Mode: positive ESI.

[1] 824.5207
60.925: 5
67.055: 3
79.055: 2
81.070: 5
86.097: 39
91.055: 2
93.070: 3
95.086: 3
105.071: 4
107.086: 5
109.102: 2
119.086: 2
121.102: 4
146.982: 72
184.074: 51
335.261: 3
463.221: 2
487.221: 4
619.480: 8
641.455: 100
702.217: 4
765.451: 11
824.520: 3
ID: Main product ions: 765.451 C43H67NaO8P+, 146.982 C2H5NaO4P+, 107.086 C8H11+, 86.097 C5H12N+, 81.070 C6H9+. Likely formula C46H76NO8P ([M+Na]+, ion C46H76NNaO8P+). Likely class: Glycerophospholipids. (p = 0.96). It comes off at 7.9 min.

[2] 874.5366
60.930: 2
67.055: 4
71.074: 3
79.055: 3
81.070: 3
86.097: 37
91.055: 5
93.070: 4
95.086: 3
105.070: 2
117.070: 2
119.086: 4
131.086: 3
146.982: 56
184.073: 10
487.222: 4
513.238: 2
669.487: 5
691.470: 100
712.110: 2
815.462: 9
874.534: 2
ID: [M+Na]+ of PC 42:11, C50H78NO8P. (p = 0.92). It comes off at 7.9 min.

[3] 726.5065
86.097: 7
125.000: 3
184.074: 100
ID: Likely formula C40H72NO8P ([M+H]+, ion C40H73NO8P+). Likely class: Glycerophospholipids. (p = 0.98). It comes off at 7.9 min.

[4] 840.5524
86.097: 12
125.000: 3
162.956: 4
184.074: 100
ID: Fragment formulas: 184.074 C5H15NO4P+, 86.097 C5H12N+. Precursor ion composition C49H79NO8P+; no structure assigned. It comes off at 7.9 min.

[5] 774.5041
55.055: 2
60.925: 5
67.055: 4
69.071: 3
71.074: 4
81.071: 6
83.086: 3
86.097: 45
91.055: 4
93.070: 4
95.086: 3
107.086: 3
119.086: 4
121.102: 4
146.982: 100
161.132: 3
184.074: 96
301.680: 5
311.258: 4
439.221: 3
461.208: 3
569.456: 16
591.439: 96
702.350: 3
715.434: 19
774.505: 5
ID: Fragments: 715.434 C39H65NaO8P+, 146.982 C2H5NaO4P+, 86.097 C5H12N+. The ion is C42H74NNaO8P+. Likely class: Glycerophospholipids. (p = 0.99). It comes off at 8.0 min.

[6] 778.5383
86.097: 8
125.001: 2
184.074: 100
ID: Main product ions: 184.074 C5H15NO4P+, 86.097 C5H12N+. Likely formula C44H76NO8P ([M+H]+, ion C44H77NO8P+). Likely class: Glycerophospholipids. (p = 0.97). It comes off at 8.0 min.

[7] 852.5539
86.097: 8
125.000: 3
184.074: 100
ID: Fragments are those of a phosphatidylcholine. Mass fits PC 42:11, C50H78NO8P, as [M+H]+. It comes off at 8.1 min.

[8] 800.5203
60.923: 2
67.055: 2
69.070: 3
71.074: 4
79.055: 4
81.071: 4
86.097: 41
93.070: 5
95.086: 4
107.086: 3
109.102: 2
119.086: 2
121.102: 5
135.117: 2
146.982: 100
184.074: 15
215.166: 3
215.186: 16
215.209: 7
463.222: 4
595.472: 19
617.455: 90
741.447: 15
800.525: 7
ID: Assigned ions: 146.982 C2H5NaO4P+, 86.097 C5H12N+. Likely formula C44H76NO8P ([M+Na]+, ion C44H76NNaO8P+). Likely class: Glycerophospholipids. (p = 0.94). It comes off at 8.1 min.

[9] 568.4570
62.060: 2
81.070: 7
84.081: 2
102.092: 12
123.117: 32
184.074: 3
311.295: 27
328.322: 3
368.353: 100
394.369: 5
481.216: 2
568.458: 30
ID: Peaks explained: 394.369 C25H48NO2+, 368.353 C23H46NO2+, 311.295 C20H39O2+, 123.117 C9H15+, 102.092 C5H12NO+, 81.070 C6H9+. The ion is C33H62NO6+. Likely class: Fatty Acyls. (p = 0.99). It comes off at 8.1 min.

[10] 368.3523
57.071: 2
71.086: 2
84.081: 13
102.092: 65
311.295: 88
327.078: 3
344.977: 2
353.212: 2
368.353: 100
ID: Best ion formula, uncertain: C23H46NO2+. (p = 0.80). It comes off at 8.1 min.

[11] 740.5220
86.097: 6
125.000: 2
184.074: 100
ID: The ion is C41H75NO8P+. Likely class: Glycerophospholipids. (p = 0.99). It comes off at 8.1 min.

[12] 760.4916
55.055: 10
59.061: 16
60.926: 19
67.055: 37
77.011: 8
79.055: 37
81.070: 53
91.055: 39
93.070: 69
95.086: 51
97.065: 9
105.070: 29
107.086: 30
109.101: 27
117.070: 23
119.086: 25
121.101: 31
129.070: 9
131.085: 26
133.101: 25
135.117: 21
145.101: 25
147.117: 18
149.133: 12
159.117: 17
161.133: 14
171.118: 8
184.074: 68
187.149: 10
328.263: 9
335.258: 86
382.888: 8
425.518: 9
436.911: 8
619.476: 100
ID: The ion is C43H71NO8P+. Likely class: Glycerophospholipids. (p = 1.00). It comes off at 8.1 min.

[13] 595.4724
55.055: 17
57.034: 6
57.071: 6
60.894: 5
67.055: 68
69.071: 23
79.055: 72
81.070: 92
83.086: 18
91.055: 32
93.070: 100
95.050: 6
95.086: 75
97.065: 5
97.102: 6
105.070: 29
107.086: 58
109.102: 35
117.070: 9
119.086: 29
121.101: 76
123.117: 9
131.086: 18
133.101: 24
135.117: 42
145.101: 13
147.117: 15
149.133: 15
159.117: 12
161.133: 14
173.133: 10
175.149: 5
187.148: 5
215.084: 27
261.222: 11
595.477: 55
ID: The ion is C39H63O4+. Likely class: Glycerolipids. (p = 1.00). It comes off at 8.1 min.

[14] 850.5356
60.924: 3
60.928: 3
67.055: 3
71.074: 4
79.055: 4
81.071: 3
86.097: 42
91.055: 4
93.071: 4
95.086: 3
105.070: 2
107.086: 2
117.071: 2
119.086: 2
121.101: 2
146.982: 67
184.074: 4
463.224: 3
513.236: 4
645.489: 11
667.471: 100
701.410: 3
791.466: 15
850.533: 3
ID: Likely formula C48H78NO8P ([M+Na]+, ion C48H78NNaO8P+). Likely class: Glycerophospholipids. (p = 0.91). It comes off at 8.2 min.

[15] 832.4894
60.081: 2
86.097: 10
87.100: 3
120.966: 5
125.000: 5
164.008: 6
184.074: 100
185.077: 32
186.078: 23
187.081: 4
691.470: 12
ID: The ion is C47H72NNaO8P+. Likely class: Glycerophospholipids. Another ion of the same compound would help confirm this. (p = 0.95). It comes off at 8.3 min.

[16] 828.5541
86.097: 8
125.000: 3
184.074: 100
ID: phosphatidylcholine; PC 40:9; C48H78NO8P; [M+H]+. It comes off at 8.3 min.

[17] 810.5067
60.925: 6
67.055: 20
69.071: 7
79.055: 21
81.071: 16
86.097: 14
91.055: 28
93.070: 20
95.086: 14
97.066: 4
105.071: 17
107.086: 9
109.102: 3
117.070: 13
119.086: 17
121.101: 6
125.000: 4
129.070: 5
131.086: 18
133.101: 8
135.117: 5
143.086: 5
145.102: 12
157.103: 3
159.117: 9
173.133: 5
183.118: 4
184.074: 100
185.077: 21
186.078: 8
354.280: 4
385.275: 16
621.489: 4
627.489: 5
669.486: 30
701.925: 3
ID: The ion is C47H73NO8P+. Likely class: Glycerophospholipids. (p = 0.97). It comes off at 8.3 min.

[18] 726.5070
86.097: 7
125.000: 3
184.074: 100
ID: Main product ions: 184.074 C5H15NO4P+, 86.097 C5H12N+. Lipid: PC 32:4 (C40H72NO8P, [M+H]+). Only the total of carbons and double bonds is known. It comes off at 8.3 min.

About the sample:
Sample origin: Danio rerio
Instrument: Thermo Q Exactive HF-X Orbitrap
Preparation in this study: Whole zebrafish (4 weeks) homogenized in MTBE/methanol/water; upper phase dried, reconstituted in IPA. Reversed-phase C18 UPLC, Q Exactive, positive/negative switching, data-dependent MS/MS; LipidSearch.
Genotype: wild type
Time: 4 weeks
Method: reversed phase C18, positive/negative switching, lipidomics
Material: muscle
Run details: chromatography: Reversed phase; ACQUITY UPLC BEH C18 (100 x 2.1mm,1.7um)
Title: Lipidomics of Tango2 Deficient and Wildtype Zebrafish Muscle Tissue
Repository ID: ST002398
